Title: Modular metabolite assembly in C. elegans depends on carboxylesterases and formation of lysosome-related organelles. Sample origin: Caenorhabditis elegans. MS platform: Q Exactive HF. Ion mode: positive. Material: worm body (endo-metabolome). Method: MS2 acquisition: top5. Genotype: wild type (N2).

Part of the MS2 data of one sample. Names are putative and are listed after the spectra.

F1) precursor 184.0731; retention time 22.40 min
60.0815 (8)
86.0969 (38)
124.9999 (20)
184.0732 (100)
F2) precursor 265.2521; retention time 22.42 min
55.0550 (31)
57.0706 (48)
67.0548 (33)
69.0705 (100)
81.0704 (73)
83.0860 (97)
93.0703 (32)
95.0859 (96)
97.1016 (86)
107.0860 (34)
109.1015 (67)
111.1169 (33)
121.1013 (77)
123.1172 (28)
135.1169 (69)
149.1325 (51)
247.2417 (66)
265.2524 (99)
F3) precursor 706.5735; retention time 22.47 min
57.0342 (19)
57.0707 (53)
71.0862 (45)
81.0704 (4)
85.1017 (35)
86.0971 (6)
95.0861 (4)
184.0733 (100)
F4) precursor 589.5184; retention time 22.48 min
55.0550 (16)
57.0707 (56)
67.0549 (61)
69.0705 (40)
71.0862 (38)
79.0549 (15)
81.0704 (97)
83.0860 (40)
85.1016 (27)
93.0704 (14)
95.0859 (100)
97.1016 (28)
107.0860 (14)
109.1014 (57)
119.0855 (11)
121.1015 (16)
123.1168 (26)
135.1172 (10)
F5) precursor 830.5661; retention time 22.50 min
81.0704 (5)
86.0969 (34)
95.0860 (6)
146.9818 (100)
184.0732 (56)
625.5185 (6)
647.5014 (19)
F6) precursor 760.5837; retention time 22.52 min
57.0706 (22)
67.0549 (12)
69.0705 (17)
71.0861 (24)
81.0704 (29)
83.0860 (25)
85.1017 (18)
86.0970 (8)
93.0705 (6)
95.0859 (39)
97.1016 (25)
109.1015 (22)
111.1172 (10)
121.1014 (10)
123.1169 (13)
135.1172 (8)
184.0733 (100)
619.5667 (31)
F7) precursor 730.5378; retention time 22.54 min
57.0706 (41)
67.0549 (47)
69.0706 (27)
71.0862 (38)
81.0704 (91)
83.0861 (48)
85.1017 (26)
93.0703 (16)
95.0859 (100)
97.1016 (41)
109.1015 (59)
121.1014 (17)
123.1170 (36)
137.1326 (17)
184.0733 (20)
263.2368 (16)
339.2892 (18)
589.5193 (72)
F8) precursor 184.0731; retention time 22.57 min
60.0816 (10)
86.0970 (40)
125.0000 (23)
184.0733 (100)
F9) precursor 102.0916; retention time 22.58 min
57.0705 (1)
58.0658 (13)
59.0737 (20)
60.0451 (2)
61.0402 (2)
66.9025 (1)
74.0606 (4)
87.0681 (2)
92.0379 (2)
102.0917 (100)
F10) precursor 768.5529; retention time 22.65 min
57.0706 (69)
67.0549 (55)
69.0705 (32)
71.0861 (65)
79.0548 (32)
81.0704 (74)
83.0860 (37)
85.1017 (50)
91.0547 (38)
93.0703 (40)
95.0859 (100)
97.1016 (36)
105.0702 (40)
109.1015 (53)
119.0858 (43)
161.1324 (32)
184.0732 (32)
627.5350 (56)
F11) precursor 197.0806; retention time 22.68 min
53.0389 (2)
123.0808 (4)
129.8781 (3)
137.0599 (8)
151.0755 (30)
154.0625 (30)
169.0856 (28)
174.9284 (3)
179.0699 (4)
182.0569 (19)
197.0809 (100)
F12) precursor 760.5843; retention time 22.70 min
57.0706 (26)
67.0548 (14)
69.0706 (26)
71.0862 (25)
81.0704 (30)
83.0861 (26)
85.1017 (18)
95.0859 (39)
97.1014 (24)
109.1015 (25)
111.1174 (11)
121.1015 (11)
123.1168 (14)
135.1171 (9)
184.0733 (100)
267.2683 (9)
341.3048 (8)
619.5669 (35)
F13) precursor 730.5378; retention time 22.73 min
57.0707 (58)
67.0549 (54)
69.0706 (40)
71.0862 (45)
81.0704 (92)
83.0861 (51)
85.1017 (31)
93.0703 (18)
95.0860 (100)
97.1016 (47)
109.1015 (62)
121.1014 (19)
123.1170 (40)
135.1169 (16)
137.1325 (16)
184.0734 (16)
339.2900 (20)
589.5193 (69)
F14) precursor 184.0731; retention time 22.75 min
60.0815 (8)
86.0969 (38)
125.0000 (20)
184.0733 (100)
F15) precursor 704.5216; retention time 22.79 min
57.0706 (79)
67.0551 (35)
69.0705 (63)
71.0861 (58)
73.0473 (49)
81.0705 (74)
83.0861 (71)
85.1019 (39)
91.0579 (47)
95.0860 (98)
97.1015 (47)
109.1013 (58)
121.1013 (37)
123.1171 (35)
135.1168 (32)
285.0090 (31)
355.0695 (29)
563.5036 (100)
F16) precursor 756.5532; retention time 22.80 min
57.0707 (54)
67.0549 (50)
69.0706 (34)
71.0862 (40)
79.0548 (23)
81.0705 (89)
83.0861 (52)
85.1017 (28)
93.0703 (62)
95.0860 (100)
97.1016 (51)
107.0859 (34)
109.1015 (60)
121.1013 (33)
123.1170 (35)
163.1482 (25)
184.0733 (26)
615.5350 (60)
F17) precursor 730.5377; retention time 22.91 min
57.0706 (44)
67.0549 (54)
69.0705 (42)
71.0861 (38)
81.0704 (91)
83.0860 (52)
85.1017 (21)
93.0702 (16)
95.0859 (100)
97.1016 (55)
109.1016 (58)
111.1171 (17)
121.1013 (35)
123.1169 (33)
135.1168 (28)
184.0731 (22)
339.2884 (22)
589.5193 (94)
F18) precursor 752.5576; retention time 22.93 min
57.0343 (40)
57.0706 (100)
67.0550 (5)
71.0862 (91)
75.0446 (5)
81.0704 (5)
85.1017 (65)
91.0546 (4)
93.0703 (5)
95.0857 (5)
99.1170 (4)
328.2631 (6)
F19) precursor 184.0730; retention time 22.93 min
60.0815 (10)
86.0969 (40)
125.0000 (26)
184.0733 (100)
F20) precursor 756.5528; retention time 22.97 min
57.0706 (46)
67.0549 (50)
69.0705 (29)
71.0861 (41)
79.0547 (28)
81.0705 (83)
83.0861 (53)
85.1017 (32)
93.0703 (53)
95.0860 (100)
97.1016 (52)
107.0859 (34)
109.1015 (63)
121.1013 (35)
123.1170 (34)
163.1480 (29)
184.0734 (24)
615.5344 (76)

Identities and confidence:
F1 (184.0731): Ion formula C5H15NO4P+; adduct and structure open. May be an in-source fragment.
Fragment ions: m/z 60.0815 C3H10N+ (loss of C2H5O4P); m/z 86.0969 C5H12N+ (loss of H3PO4); m/z 124.9999 C2H6O4P+ (loss of C3H9N); m/z 184.0732 C5H15NO4P+ (precursor)
F2 (265.2521): Ion formula C18H33O+; adduct and structure open. Class: Fatty Acyls.
Fragment ions: m/z 55.0550 C4H7+; m/z 57.0706 C4H9+; m/z 67.0548 C5H7+ (loss of C13H26O); m/z 69.0705 C5H9+ (loss of C13H24O); m/z 81.0704 C6H9+ (loss of C12H24O); m/z 83.0860 C6H11+ (loss of C12H22O); m/z 93.0703 C7H9+ (loss of C11H24O); m/z 95.0859 C7H11+ (loss of C11H22O); m/z 97.1016 C7H13+ (loss of C11H20O); m/z 107.0860 C8H11+ (loss of C10H22O); m/z 109.1015 C8H13+ (loss of C10H20O); m/z 111.1169 C8H15+ (loss of C10H18O); m/z 121.1013 C9H13+ (loss of C9H20O); m/z 123.1172 C9H15+ (loss of C9H18O); m/z 135.1169 C10H15+ (loss of C8H18O); m/z 149.1325 C11H17+ (loss of C7H16O); m/z 265.2524 C18H33O+ (precursor)
F3 (706.5735): Level 3: PC O-31:0 | C39H80NO7P | [M+H]+.
Fragment ions: m/z 57.0342 C3H5O+; m/z 57.0707 C4H9+; m/z 71.0862 C5H11+; m/z 81.0704 C6H9+; m/z 85.1017 C6H13+; m/z 86.0971 C5H12N+; m/z 95.0861 C7H11+; m/z 184.0733 C5H15NO4P+
F4 (589.5184): Ion formula C38H69O4+; adduct and structure open. Class: Glycerolipids.
Fragment ions: m/z 55.0550 C4H7+; m/z 57.0707 C4H9+; m/z 67.0549 C5H7+; m/z 69.0705 C5H9+; m/z 71.0862 C5H11+; m/z 79.0549 C6H7+; m/z 81.0704 C6H9+; m/z 83.0860 C6H11+; m/z 85.1016 C6H13+; m/z 93.0704 C7H9+; m/z 95.0859 C7H11+; m/z 97.1016 C7H13+; m/z 107.0860 C8H11+; m/z 109.1014 C8H13+; m/z 119.0855 C9H11+; m/z 121.1015 C9H13+; m/z 123.1168 C9H15+; m/z 135.1172 C10H15+
F5 (830.5661): C46H82NNaO8P+; most likely C46H82NO8P as [M+Na]+. No structure assigned. Class: Glycerophospholipids.
Fragment ions: m/z 81.0704 C6H9+; m/z 86.0969 C5H12N+; m/z 95.0860 C7H11+; m/z 146.9818 C2H5NaO4P+
F6 (760.5837): Precursor ion composition C42H83NO8P+; no structure assigned.
Fragment ions: m/z 57.0706 C4H9+; m/z 67.0549 C5H7+; m/z 69.0705 C5H9+; m/z 71.0861 C5H11+; m/z 81.0704 C6H9+; m/z 83.0860 C6H11+; m/z 85.1017 C6H13+; m/z 86.0970 C5H12N+; m/z 93.0705 C7H9+; m/z 95.0859 C7H11+; m/z 97.1016 C7H13+; m/z 109.1015 C8H13+; m/z 111.1172 C8H15+; m/z 121.1014 C9H13+; m/z 123.1169 C9H15+; m/z 135.1172 C10H15+; m/z 184.0733 C5H15NO4P+; m/z 619.5667 C40H75O4+ (loss of C2H8NO4P)
F7 (730.5378): Ion formula C40H77NO8P+; adduct and structure open. Class: Glycerophospholipids.
Fragment ions: m/z 57.0706 C4H9+; m/z 67.0549 C5H7+; m/z 69.0706 C5H9+; m/z 71.0862 C5H11+; m/z 81.0704 C6H9+; m/z 83.0861 C6H11+; m/z 85.1017 C6H13+; m/z 93.0703 C7H9+; m/z 95.0859 C7H11+; m/z 97.1016 C7H13+; m/z 109.1015 C8H13+; m/z 121.1014 C9H13+; m/z 123.1170 C9H15+; m/z 137.1326 C10H17+; m/z 184.0733 C5H15NO4P+; m/z 589.5193 C38H69O4+ (loss of C2H8NO4P)
F8 (184.0731): Ion formula C5H15NO4P+; adduct and structure open. May be an in-source fragment.
Fragment ions: m/z 60.0816 C3H10N+ (loss of C2H5O4P); m/z 86.0970 C5H12N+ (loss of H3PO4); m/z 125.0000 C2H6O4P+ (loss of C3H9N); m/z 184.0733 C5H15NO4P+ (precursor)
F9 (102.0916): Ion formula C5H12NO+; adduct and structure open. Class: Organonitrogen compounds.
Fragment ions: m/z 57.0705 C4H9+ (loss of CH3NO); m/z 58.0658 C3H8N+ (loss of C2H4O); m/z 60.0451 C2H6NO+ (loss of C3H6); m/z 74.0606 C3H8NO+ (loss of C2H4); m/z 102.0917 C5H12NO+ (precursor)
F10 (768.5529): Ion formula C43H79NO8P+; adduct and structure open. Class: Glycerophospholipids.
Fragment ions: m/z 57.0706 C4H9+; m/z 67.0549 C5H7+; m/z 69.0705 C5H9+; m/z 71.0861 C5H11+; m/z 79.0548 C6H7+; m/z 81.0704 C6H9+; m/z 83.0860 C6H11+; m/z 85.1017 C6H13+; m/z 91.0547 C7H7+; m/z 93.0703 C7H9+; m/z 95.0859 C7H11+; m/z 97.1016 C7H13+; m/z 105.0702 C8H9+; m/z 109.1015 C8H13+; m/z 119.0858 C9H11+; m/z 161.1324 C12H17+; m/z 184.0732 C5H15NO4P+; m/z 627.5350 C41H71O4+ (loss of C2H8NO4P)
F11 (197.0806): C10H13O4+; most likely C10H12O4 as [M+H]+. No structure assigned.
Fragment ions: m/z 53.0389 C4H5+ (loss of C6H8O4); m/z 123.0808 C8H11O+ (loss of C2H2O3); m/z 137.0599 C8H9O2+ (loss of C2H4O2); m/z 151.0755 C9H11O2+ (loss of CH2O2); m/z 154.0625 C8H10O3+•; m/z 169.0856 C9H13O3+ (loss of CO); m/z 197.0809 C10H13O4+ (precursor)
Candidates for C10H12O4 [M+H]+, with the chance of each: 2,6-dimethoxy-3,5-dimethylcyclohexa-2,5-diene-1,4-dione, COC1=C(C)C(=O)C(C)=C(OC)C1=O: 0.07; Aurantiogliocladin, COC1=C(OC)C(=O)C(C)=C(C)C1=O: 0.05; 4,5-dimethoxy-3,6-dimethylcyclohexa-3,5-diene-1,2-dione, COC1=C(C)C(=O)C(=O)C(C)=C1OC: 0.04; not listed: 0.84
F12 (760.5843): Formula only (level 4): ion C42H83NO8P+; adduct uncertain.
Fragment ions: m/z 57.0706 C4H9+; m/z 67.0548 C5H7+; m/z 69.0706 C5H9+; m/z 71.0862 C5H11+; m/z 81.0704 C6H9+; m/z 83.0861 C6H11+; m/z 85.1017 C6H13+; m/z 95.0859 C7H11+; m/z 97.1014 C7H13+; m/z 109.1015 C8H13+; m/z 111.1174 C8H15+; m/z 121.1015 C9H13+; m/z 123.1168 C9H15+; m/z 135.1171 C10H15+; m/z 184.0733 C5H15NO4P+; m/z 267.2683 C18H35O+; m/z 619.5669 C40H75O4+ (loss of C2H8NO4P)
F13 (730.5378): Ion formula C40H77NO8P+; adduct and structure open. Class: Glycerophospholipids.
Fragment ions: m/z 57.0707 C4H9+; m/z 67.0549 C5H7+; m/z 69.0706 C5H9+; m/z 71.0862 C5H11+; m/z 81.0704 C6H9+; m/z 83.0861 C6H11+; m/z 85.1017 C6H13+; m/z 93.0703 C7H9+; m/z 95.0860 C7H11+; m/z 97.1016 C7H13+; m/z 109.1015 C8H13+; m/z 121.1014 C9H13+; m/z 123.1170 C9H15+; m/z 135.1169 C10H15+; m/z 137.1325 C10H17+; m/z 184.0734 C5H15NO4P+; m/z 339.2900 C21H39O3+; m/z 589.5193 C38H69O4+ (loss of C2H8NO4P)
F14 (184.0731): Ion formula C5H15NO4P+; adduct and structure open. May be an in-source fragment.
Fragment ions: m/z 60.0815 C3H10N+ (loss of C2H5O4P); m/z 86.0969 C5H12N+ (loss of H3PO4); m/z 125.0000 C2H6O4P+ (loss of C3H9N); m/z 184.0733 C5H15NO4P+ (precursor)
F15 (704.5216): Ion formula C38H75NO8P+; adduct and structure open. Class: Glycerophospholipids.
Fragment ions: m/z 57.0706 C4H9+; m/z 67.0551 C5H7+; m/z 69.0705 C5H9+; m/z 71.0861 C5H11+; m/z 81.0705 C6H9+; m/z 83.0861 C6H11+; m/z 85.1019 C6H13+; m/z 95.0860 C7H11+; m/z 97.1015 C7H13+; m/z 109.1013 C8H13+; m/z 121.1013 C9H13+; m/z 123.1171 C9H15+; m/z 135.1168 C10H15+; m/z 563.5036 C36H67O4+ (loss of C2H8NO4P)
F16 (756.5532): Ion formula C42H79NO8P+; adduct and structure open. Class: Glycerophospholipids.
Fragment ions: m/z 57.0707 C4H9+; m/z 67.0549 C5H7+; m/z 69.0706 C5H9+; m/z 71.0862 C5H11+; m/z 79.0548 C6H7+; m/z 81.0705 C6H9+; m/z 83.0861 C6H11+; m/z 85.1017 C6H13+; m/z 93.0703 C7H9+; m/z 95.0860 C7H11+; m/z 97.1016 C7H13+; m/z 107.0859 C8H11+; m/z 109.1015 C8H13+; m/z 121.1013 C9H13+; m/z 123.1170 C9H15+; m/z 163.1482 C12H19+; m/z 184.0733 C5H15NO4P+; m/z 615.5350 C40H71O4+ (loss of C2H8NO4P)
F17 (730.5377): Ion formula C40H77NO8P+; adduct and structure open. Class: Glycerophospholipids.
Fragment ions: m/z 57.0706 C4H9+; m/z 67.0549 C5H7+; m/z 69.0705 C5H9+; m/z 71.0861 C5H11+; m/z 81.0704 C6H9+; m/z 83.0860 C6H11+; m/z 85.1017 C6H13+; m/z 93.0702 C7H9+; m/z 95.0859 C7H11+; m/z 97.1016 C7H13+; m/z 109.1016 C8H13+; m/z 111.1171 C8H15+; m/z 121.1013 C9H13+; m/z 123.1169 C9H15+; m/z 135.1168 C10H15+; m/z 184.0731 C5H15NO4P+; m/z 589.5193 C38H69O4+ (loss of C2H8NO4P)
F18 (752.5576): Ion formula C43H79NO7P+; adduct and structure open. Class: Glycerophospholipids.
Fragment ions: m/z 57.0343 C3H5O+; m/z 57.0706 C4H9+; m/z 67.0550 C5H7+; m/z 71.0862 C5H11+; m/z 75.0446 C3H7O2+; m/z 81.0704 C6H9+; m/z 85.1017 C6H13+; m/z 91.0546 C7H7+; m/z 93.0703 C7H9+; m/z 95.0857 C7H11+; m/z 99.1170 C7H15+
F19 (184.0730): Ion formula C5H15NO4P+; adduct and structure open. May be an in-source fragment.
Fragment ions: m/z 60.0815 C3H10N+ (loss of C2H5O4P); m/z 86.0969 C5H12N+ (loss of H3PO4); m/z 125.0000 C2H6O4P+ (loss of C3H9N); m/z 184.0733 C5H15NO4P+ (precursor)
F20 (756.5528): Ion formula C42H79NO8P+; adduct and structure open. Class: Glycerophospholipids.
Fragment ions: m/z 57.0706 C4H9+; m/z 67.0549 C5H7+; m/z 69.0705 C5H9+; m/z 71.0861 C5H11+; m/z 79.0547 C6H7+; m/z 81.0705 C6H9+; m/z 83.0861 C6H11+; m/z 85.1017 C6H13+; m/z 93.0703 C7H9+; m/z 95.0860 C7H11+; m/z 97.1016 C7H13+; m/z 107.0859 C8H11+; m/z 109.1015 C8H13+; m/z 121.1013 C9H13+; m/z 123.1170 C9H15+; m/z 163.1480 C12H19+; m/z 184.0734 C5H15NO4P+
